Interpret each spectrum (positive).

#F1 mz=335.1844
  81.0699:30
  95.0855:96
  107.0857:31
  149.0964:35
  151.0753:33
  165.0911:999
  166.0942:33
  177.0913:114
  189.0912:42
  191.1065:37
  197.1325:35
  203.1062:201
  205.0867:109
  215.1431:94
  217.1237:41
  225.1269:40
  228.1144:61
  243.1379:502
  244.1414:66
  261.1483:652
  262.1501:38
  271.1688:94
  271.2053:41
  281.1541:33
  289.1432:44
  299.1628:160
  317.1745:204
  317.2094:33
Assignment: The ion is C19H27O5+. Class: Benzopyrans. It comes off at 324 s.
Peak formulas, by exact mass: 95.0855 C7H11+ | 165.0911 C10H13O2+ | 177.0913 C11H13O2+ | 189.0912 C12H13O2+ | 203.1062 C13H15O2+ | 205.0867 C12H13O3+ | 215.1431 C15H19O+ | 225.1269 C16H17O+ | 243.1379 C16H19O2+ (loss of C3H8O3) | 261.1483 C16H21O3+ (loss of C3H6O2) | 271.1688 C18H23O2+ (loss of CH2O2 + H2O) | 289.1432 C17H21O4+ (loss of C2H6O) | 299.1628 C19H23O3+ (loss of 2 H2O) | 317.1745 C19H25O4+ (loss of H2O)

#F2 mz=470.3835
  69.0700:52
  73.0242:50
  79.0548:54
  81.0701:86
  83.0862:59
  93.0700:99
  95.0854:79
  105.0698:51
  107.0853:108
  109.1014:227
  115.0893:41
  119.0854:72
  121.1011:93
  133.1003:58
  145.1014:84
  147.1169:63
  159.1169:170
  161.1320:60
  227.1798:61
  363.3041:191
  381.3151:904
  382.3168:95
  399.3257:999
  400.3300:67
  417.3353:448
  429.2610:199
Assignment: Likely formula C27H48O5 ([M+NH4]+, ion C27H52NO5+). Class: Steroids and steroid derivatives. It comes off at 304 s.
Peak formulas, by exact mass: 69.0700 C5H9+ | 79.0548 C6H7+ | 81.0701 C6H9+ | 83.0862 C6H11+ | 93.0700 C7H9+ | 95.0854 C7H11+ | 105.0698 C8H9+ | 107.0853 C8H11+ | 109.1014 C8H13+ | 119.0854 C9H11+ | 121.1011 C9H13+ | 133.1003 C10H13+ | 145.1014 C11H13+ | 147.1169 C11H15+ | 159.1169 C12H15+ | 161.1320 C12H17+ | 227.1798 C17H23+ | 381.3151 C27H41O+ (loss of H11NO4) | 399.3257 C27H43O2+ (loss of H9NO3) | 417.3353 C27H45O3+ (loss of 2 H2O + NH3)
Chance of each structure for C27H48O5 [M+NH4]+: 5beta-Bufol, CC(CCCC(C)(O)CO)C1CCC2C3C(O)CC4CC(O)CCC4(C)C3CC(O)C12C (0.09) | 5alpha-cholestan-3beta,6alpha,8beta,15alpha,24S-triol, CC(C)C(O)CCC(C)C1CC(O)C2C1(C)CCC1C3(C)CCC(O)CC3C(O)CC12O (0.06) | something else (0.85)

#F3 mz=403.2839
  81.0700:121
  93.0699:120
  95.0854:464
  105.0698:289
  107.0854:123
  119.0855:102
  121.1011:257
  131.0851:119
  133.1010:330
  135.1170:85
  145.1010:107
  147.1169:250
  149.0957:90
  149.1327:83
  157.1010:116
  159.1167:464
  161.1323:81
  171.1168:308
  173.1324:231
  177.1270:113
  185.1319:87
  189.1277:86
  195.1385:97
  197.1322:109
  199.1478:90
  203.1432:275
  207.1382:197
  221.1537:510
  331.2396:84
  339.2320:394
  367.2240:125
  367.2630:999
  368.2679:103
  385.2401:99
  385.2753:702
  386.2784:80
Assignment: Tentative composition C25H39O4+. This ion alone may not settle the call. It comes off at 301 s.
Peak formulas, by exact mass: 81.0700 C6H9+ | 93.0699 C7H9+ | 95.0854 C7H11+ | 105.0698 C8H9+ | 107.0854 C8H11+ | 119.0855 C9H11+ | 121.1011 C9H13+ | 131.0851 C10H11+ | 133.1010 C10H13+ | 135.1170 C10H15+ | 145.1010 C11H13+ | 147.1169 C11H15+ | 149.0957 C10H13O+ | 149.1327 C11H17+ | 157.1010 C12H13+ | 159.1167 C12H15+ | 161.1323 C12H17+ | 171.1168 C13H15+ | 173.1324 C13H17+ | 177.1270 C12H17O+ | 185.1319 C14H17+ | 189.1277 C13H17O+ | 195.1385 C12H19O2+ | 197.1322 C15H17+ | 199.1478 C15H19+ | 203.1432 C14H19O+ | 207.1382 C13H19O2+ | 221.1537 C14H21O2+ | 339.2320 C23H31O2+ (loss of C2H8O2) | 367.2630 C25H35O2+ (loss of 2 H2O) | 385.2753 C25H37O3+ (loss of H2O)

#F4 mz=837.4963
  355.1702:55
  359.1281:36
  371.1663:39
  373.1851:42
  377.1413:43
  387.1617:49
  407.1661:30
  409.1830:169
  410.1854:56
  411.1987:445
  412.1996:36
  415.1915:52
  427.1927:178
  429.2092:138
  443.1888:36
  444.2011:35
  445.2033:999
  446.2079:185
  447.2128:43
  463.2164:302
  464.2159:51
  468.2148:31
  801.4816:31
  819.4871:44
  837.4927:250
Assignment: No confident match or formula. It comes off at 323 s.

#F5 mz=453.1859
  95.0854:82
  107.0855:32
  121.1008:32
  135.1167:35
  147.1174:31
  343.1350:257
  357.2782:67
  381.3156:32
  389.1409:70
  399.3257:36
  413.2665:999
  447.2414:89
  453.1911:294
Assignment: No annotation. It comes off at 314 s.

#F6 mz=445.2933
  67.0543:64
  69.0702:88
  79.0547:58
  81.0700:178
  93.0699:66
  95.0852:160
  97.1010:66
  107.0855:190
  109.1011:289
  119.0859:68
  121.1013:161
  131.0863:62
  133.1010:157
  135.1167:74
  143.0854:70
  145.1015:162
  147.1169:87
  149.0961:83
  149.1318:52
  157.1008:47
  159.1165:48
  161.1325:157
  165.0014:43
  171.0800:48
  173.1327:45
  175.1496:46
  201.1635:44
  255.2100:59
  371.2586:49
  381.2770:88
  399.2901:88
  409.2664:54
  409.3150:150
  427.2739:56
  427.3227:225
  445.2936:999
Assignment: The ion is C27H41O5+. It comes off at 317 s.
Peak formulas, by exact mass: 67.0543 C5H7+ | 69.0702 C5H9+ | 79.0547 C6H7+ | 81.0700 C6H9+ | 93.0699 C7H9+ | 95.0852 C7H11+ | 97.1010 C7H13+ | 107.0855 C8H11+ | 109.1011 C8H13+ | 119.0859 C9H11+ | 121.1013 C9H13+ | 131.0863 C10H11+ | 133.1010 C10H13+ | 135.1167 C10H15+ | 143.0854 C11H11+ | 145.1015 C11H13+ | 147.1169 C11H15+ | 149.0961 C10H13O+ | 149.1318 C11H17+ | 157.1008 C12H13+ | 159.1165 C12H15+ | 161.1325 C12H17+ | 171.0800 C12H11O+ | 173.1327 C13H17+ | 201.1635 C15H21+ | 255.2100 C19H27+ | 371.2586 C24H35O3+ (loss of C3H6O2) | 381.2770 C26H37O2+ (loss of CH2O2 + H2O) | 399.2901 C26H39O3+ (loss of CH2O2) | 445.2936 C27H41O5+ precursor

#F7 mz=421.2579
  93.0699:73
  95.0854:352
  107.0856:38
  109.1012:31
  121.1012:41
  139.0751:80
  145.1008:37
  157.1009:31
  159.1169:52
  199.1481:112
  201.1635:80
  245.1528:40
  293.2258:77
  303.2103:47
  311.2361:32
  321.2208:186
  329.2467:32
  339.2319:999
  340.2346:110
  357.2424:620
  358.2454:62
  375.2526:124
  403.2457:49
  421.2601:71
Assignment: The ion is C24H37O6+. Class: Steroids and steroid derivatives. It comes off at 302 s.
Peak formulas, by exact mass: 93.0699 C7H9+ | 95.0854 C7H11+ | 121.1012 C9H13+ | 139.0751 C8H11O2+ | 159.1169 C12H15+ | 199.1481 C15H19+ | 201.1635 C15H21+ | 245.1528 C16H21O2+ | 293.2258 C22H29+ | 303.2103 C23H27+ | 321.2208 C23H29O+ | 339.2319 C23H31O2+ (loss of CH6O4) | 357.2424 C23H33O3+ (loss of CH2O2 + H2O) | 375.2526 C23H35O4+ (loss of CH2O2) | 421.2601 C24H37O6+ precursor

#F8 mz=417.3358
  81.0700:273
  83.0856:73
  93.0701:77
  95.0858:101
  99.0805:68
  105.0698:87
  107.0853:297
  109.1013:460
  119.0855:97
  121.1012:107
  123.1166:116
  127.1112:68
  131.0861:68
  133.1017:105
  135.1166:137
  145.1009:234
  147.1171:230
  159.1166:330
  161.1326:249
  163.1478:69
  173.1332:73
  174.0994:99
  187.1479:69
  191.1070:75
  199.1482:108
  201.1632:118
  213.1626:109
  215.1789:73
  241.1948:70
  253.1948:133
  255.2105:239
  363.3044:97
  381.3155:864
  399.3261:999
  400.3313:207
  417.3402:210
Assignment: The ion is C27H45O3+. Class: Steroids and steroid derivatives. It comes off at 303 s.
Peak formulas, by exact mass: 81.0700 C6H9+ | 83.0856 C6H11+ | 93.0701 C7H9+ | 95.0858 C7H11+ | 99.0805 C6H11O+ | 105.0698 C8H9+ | 107.0853 C8H11+ | 109.1013 C8H13+ | 119.0855 C9H11+ | 121.1012 C9H13+ | 123.1166 C9H15+ | 127.1112 C8H15O+ | 131.0861 C10H11+ | 133.1017 C10H13+ | 135.1166 C10H15+ | 145.1009 C11H13+ | 147.1171 C11H15+ | 159.1166 C12H15+ | 161.1326 C12H17+ | 163.1478 C12H19+ | 173.1332 C13H17+ | 187.1479 C14H19+ | 191.1070 C12H15O2+ | 199.1482 C15H19+ | 201.1632 C15H21+ | 215.1789 C16H23+ | 241.1948 C18H25+ | 255.2105 C19H27+ | 363.3044 C27H39+ (loss of 3 H2O) | 381.3155 C27H41O+ (loss of 2 H2O) | 399.3261 C27H43O2+ (loss of H2O) | 417.3402 C27H45O3+ precursor

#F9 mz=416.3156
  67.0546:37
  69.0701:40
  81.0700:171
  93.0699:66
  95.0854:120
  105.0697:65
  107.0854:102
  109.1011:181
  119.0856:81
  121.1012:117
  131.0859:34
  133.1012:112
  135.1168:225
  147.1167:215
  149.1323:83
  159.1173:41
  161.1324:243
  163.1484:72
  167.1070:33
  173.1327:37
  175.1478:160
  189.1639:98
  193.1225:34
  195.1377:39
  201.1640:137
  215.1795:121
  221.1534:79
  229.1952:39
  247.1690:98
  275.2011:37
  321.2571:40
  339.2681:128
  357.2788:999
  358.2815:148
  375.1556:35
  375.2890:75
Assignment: The ion is C26H42NO3+. Class: Steroids and steroid derivatives. It comes off at 311 s.
Peak formulas, by exact mass: 81.0700 C6H9+ | 93.0699 C7H9+ | 95.0854 C7H11+ | 105.0697 C8H9+ | 107.0854 C8H11+ | 109.1011 C8H13+ | 119.0856 C9H11+ | 121.1012 C9H13+ | 133.1012 C10H13+ | 135.1168 C10H15+ | 147.1167 C11H15+ | 149.1323 C11H17+ | 159.1173 C12H15+ | 161.1324 C12H17+ | 163.1484 C12H19+ | 175.1478 C13H19+ | 189.1639 C14H21+ | 201.1640 C15H21+ | 215.1795 C16H23+ | 221.1534 C14H21O2+ | 247.1690 C16H23O2+ | 321.2571 C24H33+ (loss of C2H9NO3) | 339.2681 C24H35O+ (loss of C2H7NO2) | 357.2788 C24H37O2+ (loss of C2H5NO) | 375.2890 C24H39O3+ (loss of C2H3N)

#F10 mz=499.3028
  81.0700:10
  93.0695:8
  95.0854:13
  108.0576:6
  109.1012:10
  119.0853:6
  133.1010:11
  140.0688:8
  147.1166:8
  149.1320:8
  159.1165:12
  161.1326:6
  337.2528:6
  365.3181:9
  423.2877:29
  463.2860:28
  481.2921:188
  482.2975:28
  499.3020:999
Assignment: Likely formula C28H44O6 ([M+Na]+, ion C28H44NaO6+). It comes off at 300 s.
Peak formulas, by exact mass: 81.0700 C6H9+ | 93.0695 C7H9+ | 95.0854 C7H11+ | 109.1012 C8H13+ | 133.1010 C10H13+ | 147.1166 C11H15+ | 149.1320 C11H17+ | 159.1165 C12H15+ | 481.2921 C28H42NaO5+ (loss of H2O) | 499.3020 C28H44NaO6+ precursor

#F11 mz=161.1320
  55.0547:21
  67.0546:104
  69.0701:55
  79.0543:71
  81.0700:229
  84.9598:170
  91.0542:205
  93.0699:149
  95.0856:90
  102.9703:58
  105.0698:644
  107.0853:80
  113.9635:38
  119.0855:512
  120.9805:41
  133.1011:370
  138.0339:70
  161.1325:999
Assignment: The ion is C12H17+. It comes off at 309 s.
Peak formulas, by exact mass: 67.0546 C5H7+ (loss of C7H10) | 69.0701 C5H9+ (loss of C7H8) | 79.0543 C6H7+ (loss of C6H10) | 81.0700 C6H9+ (loss of C6H8) | 91.0542 C7H7+ (loss of C5H10) | 93.0699 C7H9+ (loss of C5H8) | 95.0856 C7H11+ (loss of C5H6) | 105.0698 C8H9+ (loss of C4H8) | 107.0853 C8H11+ (loss of C4H6) | 119.0855 C9H11+ (loss of C3H6) | 133.1011 C10H13+ (loss of C2H4) | 161.1325 C12H17+ precursor

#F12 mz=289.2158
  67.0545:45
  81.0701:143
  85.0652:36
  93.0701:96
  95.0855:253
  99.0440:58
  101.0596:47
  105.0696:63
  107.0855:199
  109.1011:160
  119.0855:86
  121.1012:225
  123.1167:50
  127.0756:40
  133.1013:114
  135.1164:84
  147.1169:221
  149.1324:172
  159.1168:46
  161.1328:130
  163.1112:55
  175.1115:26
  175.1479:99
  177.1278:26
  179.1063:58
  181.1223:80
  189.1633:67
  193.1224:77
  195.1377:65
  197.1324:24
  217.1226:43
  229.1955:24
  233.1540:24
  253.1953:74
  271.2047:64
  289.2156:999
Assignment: The ion is C19H29O2+. It comes off at 308 s.
Peak formulas, by exact mass: 67.0545 C5H7+ | 81.0701 C6H9+ | 85.0652 C5H9O+ | 93.0701 C7H9+ | 95.0855 C7H11+ | 99.0440 C5H7O2+ | 101.0596 C5H9O2+ | 105.0696 C8H9+ | 107.0855 C8H11+ | 109.1011 C8H13+ | 119.0855 C9H11+ | 121.1012 C9H13+ | 123.1167 C9H15+ | 127.0756 C7H11O2+ | 133.1013 C10H13+ | 135.1164 C10H15+ | 147.1169 C11H15+ | 149.1324 C11H17+ | 159.1168 C12H15+ | 161.1328 C12H17+ | 163.1112 C11H15O+ | 175.1115 C12H15O+ | 175.1479 C13H19+ | 177.1278 C12H17O+ | 179.1063 C11H15O2+ | 181.1223 C11H17O2+ | 189.1633 C14H21+ | 193.1224 C12H17O2+ (loss of C7H12) | 195.1377 C12H19O2+ (loss of C7H10) | 217.1226 C14H17O2+ (loss of C5H12) | 229.1955 C17H25+ (loss of C2H4O2) | 233.1540 C15H21O2+ (loss of C4H8) | 253.1953 C19H25+ (loss of 2 H2O) | 271.2047 C19H27O+ (loss of H2O) | 289.2156 C19H29O2+ precursor

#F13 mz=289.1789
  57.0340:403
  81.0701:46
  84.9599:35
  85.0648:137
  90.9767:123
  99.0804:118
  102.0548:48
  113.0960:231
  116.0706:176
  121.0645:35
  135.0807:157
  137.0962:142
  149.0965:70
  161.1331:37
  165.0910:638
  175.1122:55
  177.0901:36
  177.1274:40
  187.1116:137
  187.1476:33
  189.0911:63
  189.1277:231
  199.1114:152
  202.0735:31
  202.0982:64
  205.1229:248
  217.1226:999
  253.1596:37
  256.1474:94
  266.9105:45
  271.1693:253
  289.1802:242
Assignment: The ion is C18H25O3+. It comes off at 305 s.
Peak formulas, by exact mass: 57.0340 C3H5O+ | 81.0701 C6H9+ | 85.0648 C5H9O+ | 99.0804 C6H11O+ | 113.0960 C7H13O+ | 135.0807 C9H11O+ | 137.0962 C9H13O+ | 149.0965 C10H13O+ | 165.0910 C10H13O2+ | 175.1122 C12H15O+ | 187.1116 C13H15O+ | 189.0911 C12H13O2+ | 189.1277 C13H17O+ | 199.1114 C14H15O+ (loss of C4H10O2) | 205.1229 C13H17O2+ (loss of C5H8O) | 217.1226 C14H17O2+ (loss of C4H8O) | 271.1693 C18H23O2+ (loss of H2O) | 289.1802 C18H25O3+ precursor

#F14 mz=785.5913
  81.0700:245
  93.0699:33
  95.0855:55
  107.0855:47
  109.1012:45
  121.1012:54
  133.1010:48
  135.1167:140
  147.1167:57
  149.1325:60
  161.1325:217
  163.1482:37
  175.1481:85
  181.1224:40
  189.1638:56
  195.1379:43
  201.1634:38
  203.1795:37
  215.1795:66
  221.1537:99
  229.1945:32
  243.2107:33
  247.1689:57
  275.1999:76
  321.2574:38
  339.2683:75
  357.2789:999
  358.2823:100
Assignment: The ion is C48H81O8+. Class: Steroids and steroid derivatives. It comes off at 310 s.
Peak formulas, by exact mass: 81.0700 C6H9+ | 95.0855 C7H11+ | 107.0855 C8H11+ | 109.1012 C8H13+ | 121.1012 C9H13+ | 133.1010 C10H13+ | 135.1167 C10H15+ | 147.1167 C11H15+ | 149.1325 C11H17+ | 161.1325 C12H17+ | 175.1481 C13H19+ | 189.1638 C14H21+ | 195.1379 C12H19O2+ | 215.1795 C16H23+ | 221.1537 C14H21O2+ | 247.1689 C16H23O2+ | 275.1999 C18H27O2+ | 339.2683 C24H35O+ | 357.2789 C24H37O2+
Chance of each structure for C24H40O4 [2M+H]+: Hyodeoxycholic acid, CC(CCC(=O)O)C1CCC2C3CC(O)C4CC(O)CCC4(C)C3CCC12C (0.30) | ChenoDeoxyCholic acid, CC(CCC(=O)O)C1CCC2C3C(O)CC4CC(O)CCC4(C)C3CCC12C (0.12) | CC(CCC(=O)O)C1CCC2C3CCC4CC(O)CCC4(C)C3C(O)CC12C (0.04) | something else (0.54)

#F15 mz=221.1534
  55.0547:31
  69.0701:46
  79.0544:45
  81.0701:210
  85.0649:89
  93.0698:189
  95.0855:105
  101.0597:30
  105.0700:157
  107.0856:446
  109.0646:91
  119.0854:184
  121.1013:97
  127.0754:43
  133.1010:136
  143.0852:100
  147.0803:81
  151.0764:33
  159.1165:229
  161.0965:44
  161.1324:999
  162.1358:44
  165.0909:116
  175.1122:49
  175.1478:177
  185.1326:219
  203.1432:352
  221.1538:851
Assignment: The ion is C14H21O2+. It comes off at 310 s.
Peak formulas, by exact mass: 69.0701 C5H9+ | 79.0544 C6H7+ | 81.0701 C6H9+ | 85.0649 C5H9O+ | 93.0698 C7H9+ | 95.0855 C7H11+ | 105.0700 C8H9+ | 107.0856 C8H11+ | 109.0646 C7H9O+ | 119.0854 C9H11+ | 121.1013 C9H13+ | 127.0754 C7H11O2+ (loss of C7H10) | 133.1010 C10H13+ (loss of C4H8O2) | 143.0852 C11H11+ (loss of C3H10O2) | 147.0803 C10H11O+ (loss of C4H10O) | 159.1165 C12H15+ (loss of C2H6O2) | 161.0965 C11H13O+ (loss of C3H8O) | 161.1324 C12H17+ (loss of C2H4O2) | 165.0909 C10H13O2+ (loss of C4H8) | 175.1122 C12H15O+ (loss of C2H6O) | 175.1478 C13H19+ (loss of CH2O2) | 185.1326 C14H17+ (loss of 2 H2O) | 203.1432 C14H19O+ (loss of H2O) | 221.1538 C14H21O2+ precursor

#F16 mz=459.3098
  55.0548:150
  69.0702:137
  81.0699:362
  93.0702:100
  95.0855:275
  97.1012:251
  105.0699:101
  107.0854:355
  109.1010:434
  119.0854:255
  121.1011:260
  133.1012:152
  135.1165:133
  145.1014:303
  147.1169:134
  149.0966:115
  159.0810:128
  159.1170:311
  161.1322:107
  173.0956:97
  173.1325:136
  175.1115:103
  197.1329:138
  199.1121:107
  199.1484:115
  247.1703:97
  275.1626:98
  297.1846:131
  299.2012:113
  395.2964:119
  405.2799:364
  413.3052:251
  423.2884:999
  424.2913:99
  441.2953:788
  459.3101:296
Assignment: The ion is C28H43O5+. It comes off at 300 s.
Peak formulas, by exact mass: 55.0548 C4H7+ | 69.0702 C5H9+ | 81.0699 C6H9+ | 93.0702 C7H9+ | 95.0855 C7H11+ | 97.1012 C7H13+ | 105.0699 C8H9+ | 107.0854 C8H11+ | 109.1010 C8H13+ | 119.0854 C9H11+ | 121.1011 C9H13+ | 133.1012 C10H13+ | 135.1165 C10H15+ | 145.1014 C11H13+ | 147.1169 C11H15+ | 149.0966 C10H13O+ | 159.0810 C11H11O+ | 159.1170 C12H15+ | 161.1322 C12H17+ | 173.0956 C12H13O+ | 173.1325 C13H17+ | 175.1115 C12H15O+ | 197.1329 C15H17+ | 199.1121 C14H15O+ | 199.1484 C15H19+ | 247.1703 C16H23O2+ | 297.1846 C20H25O2+ | 299.2012 C20H27O2+ | 395.2964 C27H39O2+ (loss of CH2O2 + H2O) | 405.2799 C28H37O2+ (loss of 3 H2O) | 413.3052 C27H41O3+ (loss of CH2O2) | 423.2884 C28H39O3+ (loss of 2 H2O) | 459.3101 C28H43O5+ precursor

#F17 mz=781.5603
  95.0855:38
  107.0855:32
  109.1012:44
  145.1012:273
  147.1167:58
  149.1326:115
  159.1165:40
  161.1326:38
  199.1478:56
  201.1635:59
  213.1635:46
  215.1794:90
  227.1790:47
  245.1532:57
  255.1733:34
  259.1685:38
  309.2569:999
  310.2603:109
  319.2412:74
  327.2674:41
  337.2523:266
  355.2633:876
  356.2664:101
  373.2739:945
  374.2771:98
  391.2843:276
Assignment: The ion is C48H77O8+. Class: Steroids and steroid derivatives. It comes off at 324 s.
Peak formulas, by exact mass: 109.1012 C8H13+ | 145.1012 C11H13+ | 147.1167 C11H15+ | 149.1326 C11H17+ | 199.1478 C15H19+ | 201.1635 C15H21+ | 213.1635 C16H21+ | 215.1794 C16H23+ | 227.1790 C17H23+ | 245.1532 C16H21O2+ | 309.2569 C23H33+ | 319.2412 C24H31+ | 327.2674 C23H35O+ | 337.2523 C24H33O+ | 355.2633 C24H35O2+ | 373.2739 C24H37O3+ | 391.2843 C24H39O4+

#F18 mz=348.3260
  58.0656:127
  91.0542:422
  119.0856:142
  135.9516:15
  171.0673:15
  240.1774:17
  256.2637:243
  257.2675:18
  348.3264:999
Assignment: The ion is C23H42NO+. Class: Benzene and substituted derivatives. It comes off at 302 s.
Peak formulas, by exact mass: 58.0656 C3H8N+ | 91.0542 C7H7+ | 119.0856 C9H11+ | 256.2637 C16H34NO+ (loss of C7H8) | 348.3264 C23H42NO+ precursor

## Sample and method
Organism: Rattus norvegicus
Acquired on: maXis
Sample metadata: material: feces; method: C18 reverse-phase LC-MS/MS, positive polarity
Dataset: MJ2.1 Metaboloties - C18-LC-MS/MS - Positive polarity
